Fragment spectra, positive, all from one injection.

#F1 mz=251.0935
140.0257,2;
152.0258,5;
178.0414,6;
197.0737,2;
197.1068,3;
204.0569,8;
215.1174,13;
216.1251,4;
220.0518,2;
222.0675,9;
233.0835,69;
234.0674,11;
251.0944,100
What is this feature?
C13H16ClN2O+; most likely C13H15ClN2O as [M+H]+. No structure assigned. (p = 0.86). Eluted at 4.2 min.
Fragment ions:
- 251.0944 = C13H16ClN2O+ (precursor)
- 234.0674 = C13H13ClNO+ (NH3 lost)
- 233.0835 = C13H14ClN2+ (H2O lost)
- 222.0675 = C12H13ClNO+ (CH3N lost)
- 215.1174 = C13H15N2O+ (HCl lost)
- 204.0569 = C12H11ClN+ (CH5NO lost)
- 197.1068 = C13H13N2+ (H3ClO lost)
- 178.0414 = C10H9ClN+ (C3H7NO lost)
- 152.0258 = C8H7ClN+ (C5H9NO lost)

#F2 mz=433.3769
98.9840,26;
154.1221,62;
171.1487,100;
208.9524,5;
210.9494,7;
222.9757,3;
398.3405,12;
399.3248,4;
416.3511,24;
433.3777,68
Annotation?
Best ion formula, uncertain: C27H49N2O2+. (p = 0.89). Eluted at 19.6 min.
Fragment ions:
- 433.3777 = C27H49N2O2+ (precursor)
- 416.3511 = C27H46NO2+ (NH3 lost)
- 398.3405 = C27H44NO+ (H2O + NH3 lost)
- 171.1487 = C9H19N2O+
- 154.1221 = C9H16NO+

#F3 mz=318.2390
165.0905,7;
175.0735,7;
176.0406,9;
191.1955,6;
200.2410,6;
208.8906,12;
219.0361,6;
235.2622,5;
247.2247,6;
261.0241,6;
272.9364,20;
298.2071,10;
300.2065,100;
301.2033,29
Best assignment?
The ion is C18H33NNaO2+. This ion alone may not settle the call. (p = 0.97). Eluted at 9.5 min.
Fragment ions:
- 165.0905 = C10H13O2+

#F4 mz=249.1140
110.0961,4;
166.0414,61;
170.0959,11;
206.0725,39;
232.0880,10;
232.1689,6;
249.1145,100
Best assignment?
The ion is C14H18ClN2+. (p = 0.97). Eluted at 5.9 min.
Fragment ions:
- 249.1145 = C14H18ClN2+ (precursor)
- 232.0880 = C14H15ClN+ (NH3 lost)
- 206.0725 = C12H13ClN+ (C2H5N lost)
- 170.0959 = C12H12N+ (C2H6ClN lost)
- 166.0414 = C9H9ClN+ (C5H9N lost)
- 110.0961 = C7H12N+

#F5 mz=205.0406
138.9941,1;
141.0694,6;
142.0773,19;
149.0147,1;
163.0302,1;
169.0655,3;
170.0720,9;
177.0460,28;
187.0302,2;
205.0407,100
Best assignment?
The ion is C12H10ClO+. (p = 0.99). Eluted at 4.1 min.
Fragment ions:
- 205.0407 = C12H10ClO+ (precursor)
- 187.0302 = C12H8Cl+ (H2O lost)
- 177.0460 = C11H10Cl+ (CO lost)
- 170.0720 = C12H10O+•
- 149.0147 = C9H6Cl+ (C3H4O lost)
- 142.0773 = C11H10+•
- 141.0694 = C11H9+ (CHClO lost)
- 138.9941 = C7H4ClO+ (C5H6 lost)
Ranked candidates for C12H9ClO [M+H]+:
- Clc1ccccc1C=Cc1ccco1 (in silico), p=0.06
- 2-[(E)-2-(4-chlorophenyl)ethenyl]furan, Clc1ccc(C=Cc2ccco2)cc1, p=0.05
- not listed, p=0.89

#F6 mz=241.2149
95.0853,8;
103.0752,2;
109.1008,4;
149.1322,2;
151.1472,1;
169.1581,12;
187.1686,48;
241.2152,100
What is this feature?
The ion is C15H29O2+. Likely class: Fatty Acyls. (p = 0.99). Eluted at 17.9 min.
Fragment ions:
- 241.2152 = C15H29O2+ (precursor)
- 187.1686 = C11H23O2+ (C4H6 lost)
- 169.1581 = C11H21O+ (C4H8O lost)
- 109.1008 = C8H13+
- 95.0853 = C7H11+

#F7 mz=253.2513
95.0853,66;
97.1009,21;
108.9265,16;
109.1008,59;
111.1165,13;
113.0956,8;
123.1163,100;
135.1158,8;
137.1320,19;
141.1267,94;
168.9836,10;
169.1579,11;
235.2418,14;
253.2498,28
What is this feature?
The ion is C17H33O+. (p = 1.00). Eluted at 15.0 min.
Fragment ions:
- 253.2498 = C17H33O+ (precursor)
- 235.2418 = C17H31+ (H2O lost)
- 169.1579 = C11H21O+ (C6H12 lost)
- 141.1267 = C9H17O+
- 137.1320 = C10H17+
- 135.1158 = C10H15+
- 123.1163 = C9H15+
- 113.0956 = C7H13O+
- 111.1165 = C8H15+
- 109.1008 = C8H13+
- 97.1009 = C7H13+
- 95.0853 = C7H11+

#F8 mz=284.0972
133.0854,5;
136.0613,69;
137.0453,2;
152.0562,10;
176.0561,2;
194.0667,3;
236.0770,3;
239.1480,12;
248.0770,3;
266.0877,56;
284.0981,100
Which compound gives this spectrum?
C10H14N5O5+; most likely C10H13N5O5 as [M+H]+. No structure assigned. (p = 0.87). Eluted at 3.3 min.
Fragment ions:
- 284.0981 = C10H14N5O5+ (precursor)
- 266.0877 = C10H12N5O4+ (H2O lost)
- 236.0770 = C9H10N5O3+ (CH4O2 lost)
- 194.0667 = C7H8N5O2+ (C3H6O3 lost)
- 152.0562 = C5H6N5O+
- 136.0613 = C5H6N5+

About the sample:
Organism or sample type: Mus musculus
Acquired on: LTQ Orbitrap Velos
Study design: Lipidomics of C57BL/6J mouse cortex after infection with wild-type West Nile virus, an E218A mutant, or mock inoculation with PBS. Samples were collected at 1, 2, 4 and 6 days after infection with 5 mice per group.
Time: 1 days
Treatment: West Nile virus E218A mutant
Method: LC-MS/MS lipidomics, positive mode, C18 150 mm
Strain: C57BL/6J
Material: brain cortex
Extract: MPLEx chloroform/methanol, lipid phase
Data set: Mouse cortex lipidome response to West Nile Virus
